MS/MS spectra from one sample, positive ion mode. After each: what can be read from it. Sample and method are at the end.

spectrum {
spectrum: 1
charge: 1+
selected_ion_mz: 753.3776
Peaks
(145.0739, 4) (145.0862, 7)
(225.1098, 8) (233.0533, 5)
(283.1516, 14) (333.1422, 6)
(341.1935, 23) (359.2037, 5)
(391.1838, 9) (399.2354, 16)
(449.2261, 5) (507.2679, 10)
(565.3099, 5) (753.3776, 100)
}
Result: Unassigned. RT = 10.1 min

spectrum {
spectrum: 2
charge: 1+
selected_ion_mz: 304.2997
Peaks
(85.1017, 3) (91.0547, 68)[C7H7+]
(134.0963, 2) (136.1121, 53)[C9H14N+ (C12H24 lost)]
(212.2372, 14)[C14H30N+ (C7H8 lost)] (304.3002, 100)[C21H38N+ precursor]
}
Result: The ion is C21H38N+. Class: Benzene and substituted derivatives. Confidence 1.00. RT = 10.0 min

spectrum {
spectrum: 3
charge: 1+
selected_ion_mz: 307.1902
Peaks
(81.0705, 17)[C6H9+] (83.0861, 13)[C6H11+]
(123.1170, 83)[C9H15+ (C9H12O4 lost)] (141.1274, 100)[C9H17O+ (C9H10O3 lost)]
(145.1012, 14)[C11H13+ (C7H14O4 lost)] (159.1168, 12)[C12H15+ (C6H12O4 lost)]
(173.0962, 21)[C12H13O+ (C6H14O3 lost)] (187.1119, 15)[C13H15O+ (C5H12O3 lost)]
(215.1070, 12) (229.1587, 28)[C16H21O+ (C2H6O3 lost)]
(247.1694, 17)[C16H23O2+ (C2H4O2 lost)] (257.1537, 16)[C17H21O2+ (CH6O2 lost)]
(275.1642, 20)[C17H23O3+ (CH4O lost)] (289.1798, 16)[C18H25O3+ (H2O lost)]
}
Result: The ion is C18H27O4+. Confidence 0.99. RT = 9.9 min

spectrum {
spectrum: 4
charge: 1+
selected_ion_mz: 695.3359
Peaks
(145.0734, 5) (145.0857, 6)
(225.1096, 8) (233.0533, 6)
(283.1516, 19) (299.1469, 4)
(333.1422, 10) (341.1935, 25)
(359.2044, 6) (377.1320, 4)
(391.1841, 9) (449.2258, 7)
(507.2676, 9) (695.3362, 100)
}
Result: No confident match or formula. RT = 9.9 min

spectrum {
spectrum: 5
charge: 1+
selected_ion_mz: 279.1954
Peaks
(107.0859, 32)[C8H11+ (C9H16O3 lost)] (117.0549, 66)[C5H9O3+ (C12H18 lost)]
(145.1013, 50)[C11H13+ (C6H14O3 lost)] (149.0234, 36)
(159.1168, 42)[C12H15+ (C5H12O3 lost)] (163.1117, 52)[C11H15O+ (C6H12O2 lost)]
(187.1481, 31)[C14H19+ (C3H8O3 lost)] (201.1639, 42)[C15H21+ (C2H6O3 lost)]
(205.1223, 55)[C13H17O2+ (C4H10O lost)] (219.1383, 64)[C14H19O2+ (C3H8O lost)]
(219.1739, 70) (229.1586, 35)[C16H21O+ (CH6O2 lost)]
(247.1701, 100)[C16H23O2+ (CH4O lost)] (279.1971, 94)[C17H27O3+ precursor]
}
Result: The ion is C17H27O3+. Confidence 1.00. RT = 10.1 min

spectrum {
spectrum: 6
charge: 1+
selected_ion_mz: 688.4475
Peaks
(83.0498, 2) (85.0655, 2)
(87.0446, 10)[C4H7O2+] (101.0602, 9)[C5H9O2+]
(103.0394, 14)[C4H7O3+] (115.0757, 4)[C6H11O2+]
(117.0913, 5)[C6H13O2+] (131.0704, 11)[C6H11O3+]
(143.0704, 3) (145.0860, 100)[C7H13O3+]
(161.0809, 20)[C7H13O4+] (203.1276, 2)
(219.1224, 3)
}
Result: C32H66NO14+; most likely C32H62O14 as [M+NH4]+. No structure assigned. Confidence 0.94. RT = 9.7 min

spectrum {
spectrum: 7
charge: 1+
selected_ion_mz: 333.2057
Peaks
(81.0704, 25)[C6H9+] (95.0860, 26)[C7H11+]
(117.0549, 100)[C5H9O3+] (119.0857, 25)[C9H11+]
(161.0961, 25)[C11H13O+ (C9H16O3 lost)] (213.1274, 30)[C15H17O+ (C5H12O3 lost)]
(241.1226, 25) (255.1747, 25)[C18H23O+ (C2H6O3 lost)]
(273.1491, 30)[C17H21O3+ (C3H8O lost)] (273.1850, 35)[C18H25O2+ (C2H4O2 lost)]
(301.1436, 32) (301.1799, 33)[C19H25O3+ (CH4O lost)]
(315.1959, 27)[C20H27O3+ (H2O lost)] (333.2062, 63)[C20H29O4+ precursor]
}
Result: The ion is C20H29O4+. Confidence 1.00. RT = 10.0 min

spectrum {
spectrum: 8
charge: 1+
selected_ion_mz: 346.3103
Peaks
(81.0705, 9)[C6H9+] (83.0861, 3)
(85.1018, 3) (91.0548, 18)[C7H7+]
(95.0860, 14)[C7H11+] (109.1015, 8)[C8H13+]
(123.1170, 3) (136.1121, 8)[C9H14N+]
(205.1223, 3) (211.2056, 100)[C14H27O+ (C9H13N lost)]
(254.2475, 4) (297.1503, 12)
(315.1580, 3) (346.3104, 49)[C23H40NO+ precursor]
}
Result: C23H40NO+; most likely C23H40NO as [M]+. No structure assigned. Class: Benzene and substituted derivatives. Confidence 0.95. RT = 10.0 min.
Ranked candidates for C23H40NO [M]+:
  CCCCCCCCCCC(=O)CCC[N+](C)(C)Cc1ccccc1 (in silico), p=17%
  other, p=83%

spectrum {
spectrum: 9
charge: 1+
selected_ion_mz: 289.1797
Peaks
(131.0856, 24)[C10H11+ (C8H14O3 lost)] (145.1012, 47)[C11H13+ (C7H12O3 lost)]
(159.0805, 48)[C11H11O+ (C7H14O2 lost)] (159.1168, 29)[C12H15+ (C6H10O3 lost)]
(173.0961, 80)[C12H13O+ (C6H12O2 lost)] (187.1117, 50)[C13H15O+ (C5H10O2 lost)]
(215.1069, 46)[C14H15O2+ (C4H10O lost)] (215.1424, 26)
(229.1229, 55)[C15H17O2+ (C3H8O lost)] (229.1585, 100)[C16H21O+ (C2H4O2 lost)]
(257.1170, 65) (257.1532, 38)
(271.1690, 28) (289.1794, 88)[C18H25O3+ precursor]
}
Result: The ion is C18H25O3+. Another ion of the same compound would help confirm this. Confidence 0.96. RT = 9.9 min

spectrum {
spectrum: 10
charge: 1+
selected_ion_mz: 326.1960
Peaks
(83.0861, 53)[C6H11+] (111.0807, 22)[C7H11O+]
(143.1066, 100)[C8H15O2+ (C9H13NO3 lost)] (161.0597, 2)
(179.0701, 3) (193.0495, 52)
(193.0858, 11)[C11H13O3+ (C6H15NO2 lost)] (207.1015, 8)[C12H15O3+ (C5H13NO2 lost)]
(217.1223, 10)[C14H17O2+ (C3H11NO3 lost)] (221.1171, 3)
(277.1433, 95)[C16H21O4+ (CH7NO lost)] (291.1947, 2)
}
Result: C17H28NO5+; most likely C17H24O5 as [M+NH4]+. No structure assigned. Class: Benzene and substituted derivatives. Confidence 0.96. RT = 9.8 min.
Ranked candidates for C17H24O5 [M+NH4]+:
  COC(=O)CCCC(C)(C)c1ccc(OCC(=O)OC)cc1, p=13%
  other, p=87%

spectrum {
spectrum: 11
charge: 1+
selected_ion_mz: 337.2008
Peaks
(95.0860, 61)[C7H11+] (107.0859, 58)[C8H11+]
(119.0858, 53)[C9H11+] (133.1012, 53)[C10H13+]
(145.0862, 55)[C7H13O3+ (C12H16O2 lost)] (185.1325, 56)[C14H17+ (C5H12O5 lost)]
(227.1429, 70)[C16H19O+ (C3H10O4 lost)] (231.1379, 52)[C15H19O2+ (C4H10O3 lost)]
(245.1541, 96)[C16H21O2+ (C3H8O3 lost)] (259.1697, 87)[C17H23O2+ (C2H6O3 lost)]
(273.1490, 52)[C17H21O3+ (C2H8O2 lost)] (277.1805, 56)[C17H25O3+ (C2H4O2 lost)]
(287.1647, 62)[C18H23O3+ (CH6O2 lost)] (305.1749, 100)[C18H25O4+ (CH4O lost)]
}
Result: The ion is C19H29O5+. Confidence 1.00. RT = 9.7 min

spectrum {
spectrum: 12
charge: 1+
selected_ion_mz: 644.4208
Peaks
(87.0446, 4) (103.0758, 13)[C5H11O2+]
(115.0756, 6)[C6H11O2+] (117.0913, 10)[C6H13O2+]
(131.0704, 100)[C6H11O3+] (145.0860, 22)[C7H13O3+]
(175.1329, 5)[C9H19O3+] (189.1121, 6)[C9H17O4+]
(230.2481, 3) (285.2423, 4)
}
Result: C30H62NO13+; most likely C30H58O13 as [M+NH4]+. No structure assigned. Class: Carboxylic acids and derivatives. Confidence 0.96. RT = 9.5 min

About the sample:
Source given for the study: environmental samples
Mass spectrometer: Q Exactive
Study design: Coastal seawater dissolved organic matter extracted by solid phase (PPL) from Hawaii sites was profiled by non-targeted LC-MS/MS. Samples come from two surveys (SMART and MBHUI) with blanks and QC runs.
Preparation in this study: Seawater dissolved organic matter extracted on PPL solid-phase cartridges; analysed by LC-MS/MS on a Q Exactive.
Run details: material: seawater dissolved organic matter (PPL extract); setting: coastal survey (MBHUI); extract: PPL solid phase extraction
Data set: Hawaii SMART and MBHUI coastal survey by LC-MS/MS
